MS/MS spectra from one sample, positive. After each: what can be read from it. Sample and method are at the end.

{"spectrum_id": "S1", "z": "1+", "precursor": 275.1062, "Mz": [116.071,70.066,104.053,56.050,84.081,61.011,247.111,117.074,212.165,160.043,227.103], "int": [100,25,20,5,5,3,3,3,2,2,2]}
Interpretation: C11H19N2O4S+; most likely C11H18N2O4S as [M+H]+. No structure assigned. Likely class: Carboxylic acids and derivatives. (p = 1.00). Retention time: 2.0 min.
Peak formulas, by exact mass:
- 56.050 = C3H6N+
- 70.066 = C4H8N+
- 84.081 = C5H10N+
- 104.053 = C4H10NS+
- 116.071 = C5H10NO2+
Possible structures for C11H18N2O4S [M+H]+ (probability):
- CSCCC(NC=O)C(=O)N1CCCC1C(=O)O (in silico) 23%
- other 77%

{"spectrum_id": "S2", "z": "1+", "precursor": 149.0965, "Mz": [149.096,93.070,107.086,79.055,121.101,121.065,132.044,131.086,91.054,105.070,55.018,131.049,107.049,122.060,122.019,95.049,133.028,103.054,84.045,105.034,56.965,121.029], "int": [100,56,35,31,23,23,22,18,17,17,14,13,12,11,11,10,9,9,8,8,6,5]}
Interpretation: The ion is C10H13O+. May be an in-source fragment. (p = 1.00). Retention time: 2.0 min.
Peak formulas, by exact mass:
- 55.018 = C3H3O+ loss of C7H10
- 79.055 = C6H7+ loss of C4H6O
- 91.054 = C7H7+ loss of C3H6O
- 93.070 = C7H9+ loss of C3H4O
- 95.049 = C6H7O+ loss of C4H6
- 103.054 = C8H7+ loss of C2H6O
- 105.034 = C7H5O+ loss of C3H8
- 105.070 = C8H9+ loss of C2H4O
- 107.049 = C7H7O+ loss of C3H6
- 107.086 = C8H11+ loss of C2H2O
- 121.065 = C8H9O+ loss of C2H4
- 121.101 = C9H13+ loss of CO
- 131.086 = C10H11+ loss of H2O
- 149.096 = C10H13O+ (precursor)

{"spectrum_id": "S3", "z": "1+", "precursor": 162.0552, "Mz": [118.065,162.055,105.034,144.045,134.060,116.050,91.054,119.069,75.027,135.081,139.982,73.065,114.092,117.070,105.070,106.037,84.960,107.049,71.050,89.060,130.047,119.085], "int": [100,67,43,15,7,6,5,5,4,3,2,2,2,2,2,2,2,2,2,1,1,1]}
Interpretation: The ion is C9H8NO2+. (p = 0.99). Retention time: 2.0 min.
Peak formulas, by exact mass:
- 91.054 = C7H7+ loss of C2HNO2
- 105.034 = C7H5O+ loss of C2H3NO
- 116.050 = C8H6N+ loss of CH2O2
- 118.065 = C8H8N+ loss of CO2
- 134.060 = C8H8NO+ loss of CO
- 144.045 = C9H6NO+ loss of H2O
- 162.055 = C9H8NO2+ (precursor)

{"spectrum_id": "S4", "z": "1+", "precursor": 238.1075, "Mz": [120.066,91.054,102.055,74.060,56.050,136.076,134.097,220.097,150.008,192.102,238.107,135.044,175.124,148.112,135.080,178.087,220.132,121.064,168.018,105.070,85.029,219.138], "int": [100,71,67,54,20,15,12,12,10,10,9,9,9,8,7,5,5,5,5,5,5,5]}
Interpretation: C12H15NO4, [M+H]+: C(NC(=O)Cc1ccccc1)(C(=O)O)C(C)O or an isomer (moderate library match). Retention time: 2.1 min.
Peak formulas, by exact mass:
- 56.050 = C3H6N+
- 74.060 = C3H8NO+
- 91.054 = C7H7+
- 102.055 = C4H8NO2+
- 120.066 = C4H10NO3+
- 192.102 = C11H14NO2+ loss of CH2O2
- 220.097 = C12H14NO3+ loss of H2O
- 238.107 = C12H16NO4+ (precursor)

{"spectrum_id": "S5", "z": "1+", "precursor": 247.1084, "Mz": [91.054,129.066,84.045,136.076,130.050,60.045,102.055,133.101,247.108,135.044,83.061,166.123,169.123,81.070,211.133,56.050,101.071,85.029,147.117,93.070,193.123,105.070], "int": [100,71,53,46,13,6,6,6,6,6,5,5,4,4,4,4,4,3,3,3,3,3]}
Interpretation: Tentative: Antineoplaston A10 (C13H14N2O3, [M+H]+), O=C1CCC(NC(=O)Cc2ccccc2)C(=O)N1, or a close isomer. (Organic acids and derivatives / Carboxylic acids and derivatives). Retention time: 2.1 min.
Peak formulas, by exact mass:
- 56.050 = C3H6N+
- 83.061 = C4H7N2+
- 84.045 = C4H6NO+
- 91.054 = C7H7+
- 101.071 = C4H9N2O+
- 129.066 = C5H9N2O2+
- 136.076 = C8H10NO+
- 247.108 = C13H15N2O3+ (precursor)

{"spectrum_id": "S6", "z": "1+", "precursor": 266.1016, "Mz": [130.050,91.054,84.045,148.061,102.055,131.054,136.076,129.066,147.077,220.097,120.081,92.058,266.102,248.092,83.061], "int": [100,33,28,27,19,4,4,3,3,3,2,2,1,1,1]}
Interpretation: [M+H]+ of N-Phenylacetylglutamic acid (C13H15NO5); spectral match. O=C(O)CCC(NC(=O)Cc1ccccc1)C(=O)O Regioisomers cannot be ruled out by MS2. Compound class: Carboxylic acids and derivatives. Retention time: 2.1 min.
Peak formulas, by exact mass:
- 84.045 = C4H6NO+
- 91.054 = C7H7+ benzyl/tropylium
- 102.055 = C4H8NO2+
- 130.050 = C5H8NO3+
- 148.061 = C5H10NO4+ from *NC(CCC(=O)O)C(=O)O
- 220.097 = C12H14NO3+ loss of CH2O2
- 266.102 = C13H16NO5+ (precursor)

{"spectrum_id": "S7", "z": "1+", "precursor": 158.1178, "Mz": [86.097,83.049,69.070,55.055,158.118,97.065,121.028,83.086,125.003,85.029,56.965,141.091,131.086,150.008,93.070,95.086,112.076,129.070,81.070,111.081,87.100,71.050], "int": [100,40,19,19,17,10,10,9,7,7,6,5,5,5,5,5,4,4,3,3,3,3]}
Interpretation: The ion is C8H16NO2+. (p = 0.99). Retention time: 2.2 min.
Peak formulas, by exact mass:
- 55.055 = C4H7+
- 69.070 = C5H9+ loss of C3H7NO2
- 83.049 = C5H7O+ loss of C3H9NO
- 83.086 = C6H11+ loss of C2H5NO2
- 85.029 = C4H5O2+ loss of C4H11N
- 86.097 = C5H12N+ loss of C3H4O2
- 93.070 = C7H9+ loss of CH7NO2
- 95.086 = C7H11+ loss of CH5NO2
- 97.065 = C6H9O+ loss of C2H7NO
- 141.091 = C8H13O2+ loss of NH3
- 158.118 = C8H16NO2+ (precursor)
Possible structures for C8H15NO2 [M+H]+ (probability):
- 4-amino-5-methylheptane-2,3-dione, CCC(C)C(N)C(=O)C(C)=O 10%
- other 90%

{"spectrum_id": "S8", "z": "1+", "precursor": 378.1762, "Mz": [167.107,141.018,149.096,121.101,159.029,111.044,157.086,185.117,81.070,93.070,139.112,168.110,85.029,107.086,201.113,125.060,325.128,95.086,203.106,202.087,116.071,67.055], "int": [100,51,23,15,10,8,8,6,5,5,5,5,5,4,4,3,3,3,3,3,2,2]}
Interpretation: C16H28NO9+; most likely C16H24O9 as [M+NH4]+. No structure assigned. (p = 0.96). Retention time: 2.2 min.
Peak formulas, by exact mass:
- 81.070 = C6H9+
- 85.029 = C4H5O2+
- 93.070 = C7H9+
- 107.086 = C8H11+
- 111.044 = C6H7O2+
- 121.101 = C9H13+
- 139.112 = C9H15O+
- 141.018 = C6H5O4+
- 149.096 = C10H13O+
- 157.086 = C8H13O3+
- 159.029 = C6H7O5+
- 167.107 = C10H15O2+
- 185.117 = C10H17O3+

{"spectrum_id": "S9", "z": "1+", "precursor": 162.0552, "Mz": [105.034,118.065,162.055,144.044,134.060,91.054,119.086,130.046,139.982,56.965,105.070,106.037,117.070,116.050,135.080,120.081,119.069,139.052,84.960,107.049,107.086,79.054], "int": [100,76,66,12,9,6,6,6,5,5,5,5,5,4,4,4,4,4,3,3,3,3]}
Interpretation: The ion is C9H8NO2+. (p = 0.99). Retention time: 2.2 min.
Peak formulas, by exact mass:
- 91.054 = C7H7+ loss of C2HNO2
- 105.034 = C7H5O+ loss of C2H3NO
- 116.050 = C8H6N+ loss of CH2O2
- 118.065 = C8H8N+ loss of CO2
- 134.060 = C8H8NO+ loss of CO
- 144.044 = C9H6NO+ loss of H2O
- 162.055 = C9H8NO2+ (precursor)
Possible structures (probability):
- 2-phenyloxazol-5(4H)-one, O=C1CN=C(c2ccccc2)O1 as [M+H]+ 14%
- Hippuric acid, O=C(O)CNC(=O)c1ccccc1 as [M+H-H2O]+ 5%
- other 81%

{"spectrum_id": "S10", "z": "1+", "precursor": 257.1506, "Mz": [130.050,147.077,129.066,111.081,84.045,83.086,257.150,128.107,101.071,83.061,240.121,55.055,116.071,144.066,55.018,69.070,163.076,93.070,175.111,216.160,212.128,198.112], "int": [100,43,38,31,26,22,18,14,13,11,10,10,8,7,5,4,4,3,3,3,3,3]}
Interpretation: C12H21N2O4+; most likely C12H20N2O4 as [M+H]+. No structure assigned. Likely class: Carboxylic acids and derivatives. (p = 0.73). Retention time: 2.2 min.
Peak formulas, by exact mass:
- 55.018 = C3H3O+
- 55.055 = C4H7+
- 69.070 = C5H9+
- 83.061 = C4H7N2+
- 83.086 = C6H11+
- 84.045 = C4H6NO+
- 101.071 = C4H9N2O+
- 111.081 = C7H11O+
- 116.071 = C5H10NO2+
- 128.107 = C7H14NO+
- 129.066 = C5H9N2O2+
- 130.050 = C5H8NO3+
- 144.066 = C6H10NO3+
- 147.077 = C5H11N2O3+
- 163.076 = C10H11O2+ loss of C2H10N2O2
- 257.150 = C12H21N2O4+ (precursor)
Possible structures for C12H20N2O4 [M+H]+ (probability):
- N(2)-[(2E)-3-methylhex-2-enoyl]-glutamine, CCCC(C)=CC(=O)NC(CCC(N)=O)C(=O)O 17%
- 5-amino-2-(hept-2-enoylamino)-5-oxopentanoic acid, CCCCC=CC(=O)NC(CCC(N)=O)C(=O)O (in silico) 6%
- other 77%

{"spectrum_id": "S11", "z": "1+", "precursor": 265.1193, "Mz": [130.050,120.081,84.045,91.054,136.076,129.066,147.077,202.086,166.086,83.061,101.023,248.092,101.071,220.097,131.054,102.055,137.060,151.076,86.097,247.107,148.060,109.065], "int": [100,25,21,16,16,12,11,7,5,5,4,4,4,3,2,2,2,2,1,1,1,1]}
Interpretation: Level 2: Phenylacetylglutamine | C13H16N2O4 | [M+H]+ | NC(=O)CCC(NC(=O)Cc1ccccc1)C(=O)O. Belongs to Organic acids and derivatives / Carboxylic acids and derivatives. Retention time: 2.3 min.
Peak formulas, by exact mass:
- 83.061 = C4H7N2+
- 84.045 = C4H6NO+
- 91.054 = C7H7+ benzyl/tropylium
- 101.071 = C4H9N2O+
- 102.055 = C4H8NO2+
- 129.066 = C5H9N2O2+
- 130.050 = C5H8NO3+ from *C(CCC(N)=O)C(=O)O
- 136.076 = C8H10NO+ from *NC(=O)Cc1ccccc1
- 147.077 = C5H11N2O3+ from *NC(CCC(N)=O)C(=O)O
- 220.097 = C12H14NO3+ loss of CH3NO
- 247.107 = C13H15N2O3+ loss of H2O
- 248.092 = C13H14NO4+ loss of NH3

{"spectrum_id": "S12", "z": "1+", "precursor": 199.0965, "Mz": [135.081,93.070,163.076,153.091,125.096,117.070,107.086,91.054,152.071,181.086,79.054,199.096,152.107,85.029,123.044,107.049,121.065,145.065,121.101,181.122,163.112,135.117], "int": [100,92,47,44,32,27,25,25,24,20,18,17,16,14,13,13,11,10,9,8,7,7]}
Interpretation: The ion is C10H15O4+. (p = 1.00). Retention time: 2.3 min.
Peak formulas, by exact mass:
- 79.054 = C6H7+
- 85.029 = C4H5O2+
- 91.054 = C7H7+
- 93.070 = C7H9+
- 107.049 = C7H7O+ loss of C3H8O3
- 107.086 = C8H11+ loss of C2H4O4
- 117.070 = C9H9+ loss of CH6O4
- 121.065 = C8H9O+ loss of C2H6O3
- 121.101 = C9H13+ loss of CH2O4
- 123.044 = C7H7O2+ loss of C3H8O2
- 125.096 = C8H13O+ loss of C2H2O3
- 135.081 = C9H11O+ loss of CH2O2 + H2O
- 145.065 = C10H9O+ loss of 3 H2O
- 153.091 = C9H13O2+ loss of CH2O2
- 163.076 = C10H11O2+ loss of 2 H2O
- 181.086 = C10H13O3+ loss of H2O
- 199.096 = C10H15O4+ (precursor)

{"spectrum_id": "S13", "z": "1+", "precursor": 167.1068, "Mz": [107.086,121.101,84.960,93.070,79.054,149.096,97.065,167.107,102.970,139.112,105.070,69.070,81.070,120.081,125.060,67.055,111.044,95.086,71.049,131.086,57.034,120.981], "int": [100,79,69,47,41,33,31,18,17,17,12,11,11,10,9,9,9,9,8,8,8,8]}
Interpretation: The ion is C10H15O2+. (p = 1.00). Retention time: 2.4 min.
Peak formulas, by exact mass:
- 57.034 = C3H5O+
- 67.055 = C5H7+
- 69.070 = C5H9+ loss of C5H6O2
- 71.049 = C4H7O+ loss of C6H8O
- 79.054 = C6H7+ loss of C4H8O2
- 81.070 = C6H9+ loss of C4H6O2
- 93.070 = C7H9+ loss of C3H6O2
- 95.086 = C7H11+ loss of C3H4O2
- 97.065 = C6H9O+ loss of C4H6O
- 105.070 = C8H9+ loss of C2H6O2
- 107.086 = C8H11+ loss of C2H4O2
- 111.044 = C6H7O2+ loss of C4H8
- 121.101 = C9H13+ loss of CH2O2
- 125.060 = C7H9O2+ loss of C3H6
- 131.086 = C10H11+ loss of 2 H2O
- 139.112 = C9H15O+ loss of CO
- 149.096 = C10H13O+ loss of H2O
- 167.107 = C10H15O2+ (precursor)

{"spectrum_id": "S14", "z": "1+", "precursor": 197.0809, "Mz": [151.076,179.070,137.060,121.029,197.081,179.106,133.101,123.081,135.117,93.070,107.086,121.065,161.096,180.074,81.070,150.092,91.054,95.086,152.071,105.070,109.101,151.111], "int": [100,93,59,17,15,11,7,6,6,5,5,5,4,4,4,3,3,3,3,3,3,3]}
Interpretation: The ion is C10H13O4+. (p = 1.00). Retention time: 2.4 min.
Peak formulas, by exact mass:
- 93.070 = C7H9+
- 107.086 = C8H11+ loss of C2H2O4
- 121.029 = C7H5O2+ loss of C3H8O2
- 121.065 = C8H9O+ loss of C2H4O3
- 123.081 = C8H11O+ loss of C2H2O3
- 137.060 = C8H9O2+ loss of C2H4O2
- 151.076 = C9H11O2+ loss of CH2O2
- 179.070 = C10H11O3+ loss of H2O
- 197.081 = C10H13O4+ (precursor)

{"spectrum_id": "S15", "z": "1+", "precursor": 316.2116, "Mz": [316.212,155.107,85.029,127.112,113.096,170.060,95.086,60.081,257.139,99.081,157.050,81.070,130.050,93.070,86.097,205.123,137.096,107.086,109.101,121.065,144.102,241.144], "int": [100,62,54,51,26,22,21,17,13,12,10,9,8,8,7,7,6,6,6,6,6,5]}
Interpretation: Level 3: CAR 9:1;O | C16H29NO5 | [M+H]+. Retention time: 2.5 min.
Peak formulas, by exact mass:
- 60.081 = C3H10N+
- 81.070 = C6H9+
- 85.029 = C4H5O2+
- 86.097 = C5H12N+
- 93.070 = C7H9+
- 95.086 = C7H11+
- 99.081 = C6H11O+
- 107.086 = C8H11+
- 109.101 = C8H13+
- 113.096 = C7H13O+
- 121.065 = C8H9O+
- 127.112 = C8H15O+
- 130.050 = C5H8NO3+
- 137.096 = C9H13O+
- 144.102 = C7H14NO2+
- 155.107 = C9H15O2+
- 157.050 = C7H9O4+
- 205.123 = C13H17O2+
- 241.144 = C13H21O4+ loss of C3H9NO
- 257.139 = C13H21O5+ loss of C3H9N
- 316.212 = C16H30NO5+ (precursor)

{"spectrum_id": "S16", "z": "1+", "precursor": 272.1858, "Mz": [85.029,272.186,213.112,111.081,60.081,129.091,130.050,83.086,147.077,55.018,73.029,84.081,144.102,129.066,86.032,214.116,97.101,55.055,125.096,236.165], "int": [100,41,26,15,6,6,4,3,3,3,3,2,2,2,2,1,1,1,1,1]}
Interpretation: Level 3: CAR 7:1 | C14H25NO4 | [M+H]+. The chain is known only by its carbons and double bonds. Retention time: 2.5 min.
Peak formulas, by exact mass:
- 60.081 = C3H10N+
- 85.029 = C4H5O2+
- 111.081 = C7H11O+
- 129.091 = C7H13O2+
- 130.050 = C5H8NO3+
- 213.112 = C11H17O4+ loss of C3H9N
- 272.186 = C14H26NO4+ (precursor)

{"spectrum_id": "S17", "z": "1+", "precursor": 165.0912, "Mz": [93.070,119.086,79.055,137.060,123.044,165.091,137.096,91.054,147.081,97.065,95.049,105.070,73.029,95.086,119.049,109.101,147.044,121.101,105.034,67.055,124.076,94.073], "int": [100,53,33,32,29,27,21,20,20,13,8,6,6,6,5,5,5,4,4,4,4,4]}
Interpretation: The ion is C10H13O2+. (p = 1.00). Retention time: 2.6 min.
Peak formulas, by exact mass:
- 73.029 = C3H5O2+ loss of C7H8
- 79.055 = C6H7+ loss of C4H6O2
- 91.054 = C7H7+ loss of C3H6O2
- 93.070 = C7H9+ loss of C3H4O2
- 95.049 = C6H7O+ loss of C4H6O
- 95.086 = C7H11+ loss of C3H2O2
- 97.065 = C6H9O+ loss of C4H4O
- 105.034 = C7H5O+ loss of C3H8O
- 105.070 = C8H9+ loss of C2H4O2
- 109.101 = C8H13+ loss of C2O2
- 119.049 = C8H7O+ loss of C2H6O
- 119.086 = C9H11+ loss of CH2O2
- 121.101 = C9H13+ loss of CO2
- 123.044 = C7H7O2+ loss of C3H6
- 137.060 = C8H9O2+ loss of C2H4
- 137.096 = C9H13O+ loss of CO
- 147.081 = C10H11O+ loss of H2O
- 165.091 = C10H13O2+ (precursor)

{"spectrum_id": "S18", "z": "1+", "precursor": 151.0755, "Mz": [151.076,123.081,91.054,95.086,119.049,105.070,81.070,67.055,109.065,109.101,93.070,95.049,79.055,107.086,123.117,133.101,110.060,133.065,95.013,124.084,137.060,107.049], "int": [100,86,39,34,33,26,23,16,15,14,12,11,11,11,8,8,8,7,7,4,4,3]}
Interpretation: The ion is C9H11O2+. (p = 1.00). Retention time: 2.6 min.
Peak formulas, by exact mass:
- 67.055 = C5H7+ loss of C4H4O2
- 79.055 = C6H7+ loss of C3H4O2
- 81.070 = C6H9+ loss of C3H2O2
- 91.054 = C7H7+ loss of C2H4O2
- 93.070 = C7H9+ loss of C2H2O2
- 95.013 = C5H3O2+ loss of C4H8
- 95.049 = C6H7O+ loss of C3H4O
- 95.086 = C7H11+ loss of C2O2
- 105.070 = C8H9+ loss of CH2O2
- 107.086 = C8H11+ loss of CO2
- 109.065 = C7H9O+ loss of C2H2O
- 119.049 = C8H7O+ loss of CH4O
- 123.081 = C8H11O+ loss of CO
- 133.065 = C9H9O+ loss of H2O
- 137.060 = C8H9O2+ loss of CH2
- 151.076 = C9H11O2+ (precursor)

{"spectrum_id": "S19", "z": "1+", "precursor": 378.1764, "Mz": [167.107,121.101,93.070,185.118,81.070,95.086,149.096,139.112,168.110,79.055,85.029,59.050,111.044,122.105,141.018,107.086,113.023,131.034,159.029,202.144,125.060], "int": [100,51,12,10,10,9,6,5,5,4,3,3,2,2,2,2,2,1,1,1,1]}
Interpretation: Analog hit: [(2S,3R,4S,5S,6R)-3,4,5-trihydroxy-6-(hydroxymethyl)oxan-2-yl] (2E,6E)-8-hydroxy-2,6-dimethylocta-2,6-dienoate | CC(=CCO)CCC=C(C)C(=O)OC1OC(CO)C(O)C(O)C1O | [M+NH4]+ | delta +13.9793 | +O -H2. So [M+NH4]+ of C16H24O9. Most simply CH2 oxidized to a carbonyl, position undetermined. The formula is firmer than the structure. Retention time: 2.6 min.
Peak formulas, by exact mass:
- 59.050 = C3H7O+
- 79.055 = C6H7+
- 81.070 = C6H9+
- 85.029 = C4H5O2+
- 93.070 = C7H9+
- 95.086 = C7H11+
- 107.086 = C8H11+
- 111.044 = C6H7O2+
- 121.101 = C9H13+
- 125.060 = C7H9O2+
- 139.112 = C9H15O+
- 141.018 = C6H5O4+
- 149.096 = C10H13O+
- 159.029 = C6H7O5+
- 167.107 = C10H15O2+
- 185.118 = C10H17O3+
- 202.144 = C10H20NO3+

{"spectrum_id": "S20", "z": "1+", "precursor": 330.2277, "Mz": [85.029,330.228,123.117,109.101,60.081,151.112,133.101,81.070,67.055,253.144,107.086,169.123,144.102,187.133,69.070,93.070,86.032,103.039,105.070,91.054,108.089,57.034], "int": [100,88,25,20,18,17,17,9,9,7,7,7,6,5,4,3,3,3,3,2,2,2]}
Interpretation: Fragments are those of a acylcarnitine. Mass fits CAR 10:1;O, C17H31NO5, as [M+H]+. The places of the oxygens and of any double bond are not determined. Retention time: 2.6 min.
Peak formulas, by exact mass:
- 60.081 = C3H10N+
- 67.055 = C5H7+
- 81.070 = C6H9+
- 85.029 = C4H5O2+
- 107.086 = C8H11+
- 109.101 = C8H13+
- 123.117 = C9H15+
- 133.101 = C10H13+
- 144.102 = C7H14NO2+
- 151.112 = C10H15O+
- 169.123 = C10H17O2+
- 187.133 = C10H19O3+
- 253.144 = C14H21O4+ loss of C3H11NO
- 330.228 = C17H32NO5+ (precursor)

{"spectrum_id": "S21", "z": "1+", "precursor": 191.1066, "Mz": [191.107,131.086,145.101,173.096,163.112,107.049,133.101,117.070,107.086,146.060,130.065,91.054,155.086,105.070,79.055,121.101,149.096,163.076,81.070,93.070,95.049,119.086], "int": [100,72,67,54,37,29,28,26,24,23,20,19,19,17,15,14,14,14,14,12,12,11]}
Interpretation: The ion is C12H15O2+. (p = 1.00). Retention time: 2.6 min.
Peak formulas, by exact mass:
- 79.055 = C6H7+
- 81.070 = C6H9+
- 91.054 = C7H7+
- 93.070 = C7H9+ loss of C5H6O2
- 95.049 = C6H7O+ loss of C6H8O
- 105.070 = C8H9+ loss of C4H6O2
- 107.049 = C7H7O+ loss of C5H8O
- 107.086 = C8H11+ loss of C4H4O2
- 117.070 = C9H9+ loss of C3H6O2
- 119.086 = C9H11+ loss of C3H4O2
- 121.101 = C9H13+ loss of C3H2O2
- 131.086 = C10H11+ loss of C2H4O2
- 133.101 = C10H13+ loss of C2H2O2
- 145.101 = C11H13+ loss of CH2O2
- 149.096 = C10H13O+ loss of C2H2O
- 155.086 = C12H11+ loss of 2 H2O
- 163.076 = C10H11O2+ loss of C2H4
- 163.112 = C11H15O+ loss of CO
- 173.096 = C12H13O+ loss of H2O
- 191.107 = C12H15O2+ (precursor)

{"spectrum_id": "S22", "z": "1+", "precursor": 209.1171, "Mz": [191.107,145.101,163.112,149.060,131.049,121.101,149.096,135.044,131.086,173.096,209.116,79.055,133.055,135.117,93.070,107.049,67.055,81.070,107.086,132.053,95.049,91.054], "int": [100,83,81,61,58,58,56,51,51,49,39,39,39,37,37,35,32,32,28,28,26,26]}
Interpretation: The ion is C12H17O3+. (p = 1.00). Retention time: 2.6 min.
Peak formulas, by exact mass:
- 67.055 = C5H7+
- 79.055 = C6H7+
- 81.070 = C6H9+
- 91.054 = C7H7+
- 93.070 = C7H9+
- 95.049 = C6H7O+
- 107.049 = C7H7O+
- 107.086 = C8H11+
- 121.101 = C9H13+ loss of C3H4O3
- 131.049 = C9H7O+ loss of C3H10O2
- 131.086 = C10H11+ loss of C2H6O3
- 135.044 = C8H7O2+ loss of C4H10O
- 135.117 = C10H15+ loss of C2H2O3
- 145.101 = C11H13+ loss of CH2O2 + H2O
- 149.060 = C9H9O2+ loss of C3H8O
- 149.096 = C10H13O+ loss of C2H4O2
- 163.112 = C11H15O+ loss of CH2O2
- 173.096 = C12H13O+ loss of 2 H2O
- 191.107 = C12H15O2+ loss of H2O
- 209.116 = C12H17O3+ (precursor)

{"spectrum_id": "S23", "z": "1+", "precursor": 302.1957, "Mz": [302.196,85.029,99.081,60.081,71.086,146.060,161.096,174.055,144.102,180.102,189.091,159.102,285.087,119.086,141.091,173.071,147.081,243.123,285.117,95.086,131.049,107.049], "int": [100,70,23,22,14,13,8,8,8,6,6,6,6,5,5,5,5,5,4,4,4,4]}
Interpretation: acylcarnitine; CAR 8:1;O; C15H27NO5; [M+H]+. The places of the oxygens and of any double bond are not determined. Retention time: 2.6 min.
Peak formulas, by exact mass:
- 60.081 = C3H10N+
- 71.086 = C5H11+
- 85.029 = C4H5O2+
- 95.086 = C7H11+
- 99.081 = C6H11O+
- 107.049 = C7H7O+
- 119.086 = C9H11+
- 131.049 = C9H7O+
- 141.091 = C8H13O2+
- 144.102 = C7H14NO2+
- 146.060 = C9H8NO+
- 147.081 = C10H11O+
- 159.102 = C8H15O3+
- 161.096 = C11H13O+
- 189.091 = C12H13O2+
- 243.123 = C12H19O5+ loss of C3H9N
- 302.196 = C15H28NO5+ (precursor)

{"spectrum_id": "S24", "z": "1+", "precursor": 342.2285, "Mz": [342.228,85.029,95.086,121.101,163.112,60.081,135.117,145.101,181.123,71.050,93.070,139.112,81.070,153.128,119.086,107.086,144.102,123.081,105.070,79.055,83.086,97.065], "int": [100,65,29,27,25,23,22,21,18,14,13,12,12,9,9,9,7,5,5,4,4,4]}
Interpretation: Fragments are those of a acylcarnitine. Mass fits CAR 11:2;O, C18H31NO5, as [M+H]+. The places of the oxygens and of any double bond are not determined. Retention time: 2.7 min.
Peak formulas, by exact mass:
- 60.081 = C3H10N+
- 71.050 = C4H7O+
- 79.055 = C6H7+
- 81.070 = C6H9+
- 83.086 = C6H11+
- 85.029 = C4H5O2+
- 93.070 = C7H9+
- 95.086 = C7H11+
- 97.065 = C6H9O+
- 105.070 = C8H9+
- 107.086 = C8H11+
- 119.086 = C9H11+
- 121.101 = C9H13+
- 123.081 = C8H11O+
- 135.117 = C10H15+
- 139.112 = C9H15O+
- 144.102 = C7H14NO2+
- 145.101 = C11H13+
- 153.128 = C10H17O+
- 163.112 = C11H15O+
- 181.123 = C11H17O2+
- 342.228 = C18H32NO5+ (precursor)

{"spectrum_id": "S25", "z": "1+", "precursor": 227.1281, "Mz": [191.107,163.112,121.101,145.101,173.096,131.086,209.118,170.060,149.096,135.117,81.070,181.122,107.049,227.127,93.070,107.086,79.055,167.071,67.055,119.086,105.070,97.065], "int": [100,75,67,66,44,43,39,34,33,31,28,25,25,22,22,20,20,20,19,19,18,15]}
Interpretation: The ion is C12H19O4+. (p = 1.00). Retention time: 2.7 min.
Peak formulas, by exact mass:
- 67.055 = C5H7+
- 79.055 = C6H7+
- 81.070 = C6H9+
- 93.070 = C7H9+
- 97.065 = C6H9O+
- 105.070 = C8H9+
- 107.049 = C7H7O+
- 107.086 = C8H11+
- 119.086 = C9H11+
- 121.101 = C9H13+
- 131.086 = C10H11+ loss of C2H8O4
- 135.117 = C10H15+ loss of C2H4O4
- 145.101 = C11H13+ loss of CH6O4
- 149.096 = C10H13O+ loss of C2H6O3
- 163.112 = C11H15O+ loss of CH2O2 + H2O
- 167.071 = C9H11O3+ loss of C3H8O
- 173.096 = C12H13O+ loss of 3 H2O
- 181.122 = C11H17O2+ loss of CH2O2
- 191.107 = C12H15O2+ loss of 2 H2O
- 209.118 = C12H17O3+ loss of H2O
- 227.127 = C12H19O4+ (precursor)

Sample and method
Species: Homo sapiens
Instrument: Q Exactive
Study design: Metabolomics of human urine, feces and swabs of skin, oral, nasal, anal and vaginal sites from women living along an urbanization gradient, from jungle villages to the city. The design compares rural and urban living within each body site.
Run details: clinical group: healthy; material: urine; method: C18 positive ESI, Q Exactive; extract: methanol
Dataset: Amerindians UrbanizationGradient
MassIVE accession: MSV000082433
